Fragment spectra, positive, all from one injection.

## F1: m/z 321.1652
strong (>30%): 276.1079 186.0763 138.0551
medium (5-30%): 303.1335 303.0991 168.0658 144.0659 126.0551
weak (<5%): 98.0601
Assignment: Ion formula C13H25N2O7+; adduct and structure open. Class: Organooxygen compounds. Retention 1.3 min.

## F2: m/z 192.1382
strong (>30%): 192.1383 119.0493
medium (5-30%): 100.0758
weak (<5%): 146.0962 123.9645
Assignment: Ion formula C12H18NO+; adduct and structure open. Class: Benzene and substituted derivatives. Retention 1.3 min.

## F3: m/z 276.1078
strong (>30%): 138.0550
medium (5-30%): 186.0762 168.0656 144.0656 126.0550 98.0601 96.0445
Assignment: Ion formula C11H18NO7+; adduct and structure open. Class: Organooxygen compounds. Retention 1.2 min.

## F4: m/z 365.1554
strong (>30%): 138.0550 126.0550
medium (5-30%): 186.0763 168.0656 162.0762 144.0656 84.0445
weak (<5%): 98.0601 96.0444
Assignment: Ion C14H25N2O9+, likely [M+H]+ of C14H24N2O9; structure open. Retention 1.3 min.
Chance of each structure for C14H26N2O10 [M+H-H2O]+: CC(=O)NC1C(OC(C(O)CO)C(O)C(N)C=O)OC(CO)C(O)C1O 7%; beta-glucosaminyl-(1->4)-N-acetyl-glucosamine, CC(=O)NC1C(O)OC(CO)C(OC2OC(CO)C(O)C(O)C2N)C1O 5%; other 88%

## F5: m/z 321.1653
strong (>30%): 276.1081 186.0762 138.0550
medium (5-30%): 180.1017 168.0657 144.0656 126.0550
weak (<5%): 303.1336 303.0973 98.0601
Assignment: Ion formula C13H25N2O7+; adduct and structure open. Class: Organooxygen compounds. Retention 1.4 min.

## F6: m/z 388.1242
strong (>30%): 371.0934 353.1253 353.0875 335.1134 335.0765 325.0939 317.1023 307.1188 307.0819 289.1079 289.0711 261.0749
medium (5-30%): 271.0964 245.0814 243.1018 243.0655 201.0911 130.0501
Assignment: Main product ions: 353.0875 C16H17O9+, 335.0765 C16H15O8+. Ion formula C16H22NO10+; adduct and structure open. Retention 1.4 min.

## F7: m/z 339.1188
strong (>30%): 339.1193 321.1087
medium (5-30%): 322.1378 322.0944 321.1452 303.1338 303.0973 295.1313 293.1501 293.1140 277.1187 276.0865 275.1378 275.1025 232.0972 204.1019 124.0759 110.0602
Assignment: Fragments: 321.1087 C15H17N2O6+, 293.1140 C14H17N2O5+. Ion formula C15H19N2O7+; adduct and structure open. Retention 1.1 min.

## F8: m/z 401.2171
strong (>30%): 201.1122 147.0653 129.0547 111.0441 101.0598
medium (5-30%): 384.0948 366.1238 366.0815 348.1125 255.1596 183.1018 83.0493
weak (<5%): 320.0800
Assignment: Ion formula C20H33O8+; adduct and structure open. Class: Carboxylic acids and derivatives. Retention 1.3 min.

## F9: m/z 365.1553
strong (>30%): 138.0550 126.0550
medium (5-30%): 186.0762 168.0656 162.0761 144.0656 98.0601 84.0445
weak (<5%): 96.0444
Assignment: Ion C14H25N2O9+, likely [M+H]+ of C14H24N2O9; structure open. Retention 1.1 min.
Chance of each structure for C14H26N2O10 [M+H-H2O]+: CC(=O)NC1C(OC(C(O)CO)C(O)C(N)C=O)OC(CO)C(O)C1O 7%; beta-glucosaminyl-(1->4)-N-acetyl-glucosamine, CC(=O)NC1C(O)OC(CO)C(OC2OC(CO)C(O)C(O)C2N)C1O 5%; other 88%

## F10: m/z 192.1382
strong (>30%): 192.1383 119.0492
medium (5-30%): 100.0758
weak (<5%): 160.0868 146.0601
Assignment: Ion formula C12H18NO+; adduct and structure open. Class: Benzene and substituted derivatives. Retention 1.4 min.

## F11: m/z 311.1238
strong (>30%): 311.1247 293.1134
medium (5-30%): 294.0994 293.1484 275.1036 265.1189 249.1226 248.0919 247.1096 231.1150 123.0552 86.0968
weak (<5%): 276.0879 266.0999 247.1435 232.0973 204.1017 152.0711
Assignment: Ion C14H19N2O6+, likely [M+H]+ of C14H18N2O6; structure open. Retention 1.2 min.

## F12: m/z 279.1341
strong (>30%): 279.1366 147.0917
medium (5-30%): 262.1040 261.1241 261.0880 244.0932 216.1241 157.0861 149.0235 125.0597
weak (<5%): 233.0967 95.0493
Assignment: Unassigned. Retention 1.2 min.

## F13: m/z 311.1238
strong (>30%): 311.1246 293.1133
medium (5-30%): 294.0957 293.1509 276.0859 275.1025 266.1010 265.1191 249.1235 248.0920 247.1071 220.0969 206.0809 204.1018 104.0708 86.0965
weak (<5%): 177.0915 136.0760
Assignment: Ion C14H19N2O6+, likely [M+H]+ of C14H18N2O6; structure open. Retention 1.4 min.

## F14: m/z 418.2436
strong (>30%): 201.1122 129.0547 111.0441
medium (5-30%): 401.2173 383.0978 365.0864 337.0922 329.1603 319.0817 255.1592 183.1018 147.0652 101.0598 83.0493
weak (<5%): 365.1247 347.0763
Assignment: Ion formula C20H36NO8+; adduct and structure open. Retention 1.5 min.

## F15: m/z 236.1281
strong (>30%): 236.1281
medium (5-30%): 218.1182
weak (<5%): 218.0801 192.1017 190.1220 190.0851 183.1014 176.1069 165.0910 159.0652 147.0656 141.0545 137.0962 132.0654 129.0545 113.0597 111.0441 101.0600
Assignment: Ion formula C13H18NO3+; adduct and structure open. Retention 1.3 min.

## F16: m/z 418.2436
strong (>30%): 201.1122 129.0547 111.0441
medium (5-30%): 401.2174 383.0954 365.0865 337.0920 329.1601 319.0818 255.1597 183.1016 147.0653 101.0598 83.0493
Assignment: Ion formula C20H36NO8+; adduct and structure open. Retention 1.2 min.

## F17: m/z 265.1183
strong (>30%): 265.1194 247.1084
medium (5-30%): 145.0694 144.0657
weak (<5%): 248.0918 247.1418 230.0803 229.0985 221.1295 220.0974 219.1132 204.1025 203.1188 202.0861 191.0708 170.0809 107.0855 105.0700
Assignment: Ion formula C13H17N2O4+; adduct and structure open. Retention 1.3 min.

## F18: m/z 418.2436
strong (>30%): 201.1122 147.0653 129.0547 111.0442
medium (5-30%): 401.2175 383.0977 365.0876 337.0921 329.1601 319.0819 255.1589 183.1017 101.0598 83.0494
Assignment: Ion formula C20H36NO8+; adduct and structure open. Retention 1.4 min.

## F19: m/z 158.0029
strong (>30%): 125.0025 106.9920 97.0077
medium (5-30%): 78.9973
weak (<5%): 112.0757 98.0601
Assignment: No confident match or formula. Retention 1.3 min.

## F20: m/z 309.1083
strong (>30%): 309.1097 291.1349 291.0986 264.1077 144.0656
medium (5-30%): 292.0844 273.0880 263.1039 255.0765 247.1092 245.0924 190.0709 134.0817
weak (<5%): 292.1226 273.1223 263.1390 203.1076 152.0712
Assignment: Ion formula C14H17N2O6+; adduct and structure open. Retention 1.4 min.

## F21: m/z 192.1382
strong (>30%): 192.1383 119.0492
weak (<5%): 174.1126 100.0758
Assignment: Ion formula C12H18NO+; adduct and structure open. Class: Benzene and substituted derivatives. Retention 1.1 min.

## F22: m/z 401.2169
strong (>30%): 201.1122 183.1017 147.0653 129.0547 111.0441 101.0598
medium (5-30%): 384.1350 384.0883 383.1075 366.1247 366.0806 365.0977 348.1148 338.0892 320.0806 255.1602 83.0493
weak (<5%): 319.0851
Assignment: Ion formula C20H33O8+; adduct and structure open. Class: Carboxylic acids and derivatives. Retention 1.2 min.

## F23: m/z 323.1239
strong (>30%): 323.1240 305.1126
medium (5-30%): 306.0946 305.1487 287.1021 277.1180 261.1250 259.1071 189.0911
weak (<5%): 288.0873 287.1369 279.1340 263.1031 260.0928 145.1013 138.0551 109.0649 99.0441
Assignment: Ion formula C15H19N2O6+; adduct and structure open. Retention 1.4 min.

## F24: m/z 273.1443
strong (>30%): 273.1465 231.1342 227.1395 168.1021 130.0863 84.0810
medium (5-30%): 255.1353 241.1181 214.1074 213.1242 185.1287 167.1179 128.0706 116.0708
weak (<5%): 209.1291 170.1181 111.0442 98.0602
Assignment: Unassigned. Retention 1.1 min.

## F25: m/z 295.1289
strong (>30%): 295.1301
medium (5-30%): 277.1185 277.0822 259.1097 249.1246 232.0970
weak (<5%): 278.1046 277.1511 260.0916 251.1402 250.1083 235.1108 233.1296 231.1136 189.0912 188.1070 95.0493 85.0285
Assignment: Ion formula C14H19N2O5+; adduct and structure open. Retention 1.2 min.

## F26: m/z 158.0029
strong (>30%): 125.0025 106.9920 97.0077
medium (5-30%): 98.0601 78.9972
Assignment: No confident match or formula. Retention 1.2 min.

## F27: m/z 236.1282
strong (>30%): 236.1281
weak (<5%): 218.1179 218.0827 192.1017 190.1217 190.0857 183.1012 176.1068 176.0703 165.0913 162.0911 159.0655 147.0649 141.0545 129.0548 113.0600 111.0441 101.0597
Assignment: Main product ions: 218.1179 C13H16NO2+, 192.1017 C11H14NO2+, 176.1068 C11H14NO+, 165.0913 C10H13O2+. Ion formula C13H18NO3+; adduct and structure open. Retention 1.2 min.

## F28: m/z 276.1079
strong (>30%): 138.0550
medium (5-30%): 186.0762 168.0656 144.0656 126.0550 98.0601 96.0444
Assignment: Ion formula C11H18NO7+; adduct and structure open. Class: Organooxygen compounds. Retention 1.4 min.

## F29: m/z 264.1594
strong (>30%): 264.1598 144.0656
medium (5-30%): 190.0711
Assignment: Ion formula C15H22NO3+; adduct and structure open. Retention 1.3 min.

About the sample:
Source given for the study: environmental samples
Instrument: Q Exactive
Study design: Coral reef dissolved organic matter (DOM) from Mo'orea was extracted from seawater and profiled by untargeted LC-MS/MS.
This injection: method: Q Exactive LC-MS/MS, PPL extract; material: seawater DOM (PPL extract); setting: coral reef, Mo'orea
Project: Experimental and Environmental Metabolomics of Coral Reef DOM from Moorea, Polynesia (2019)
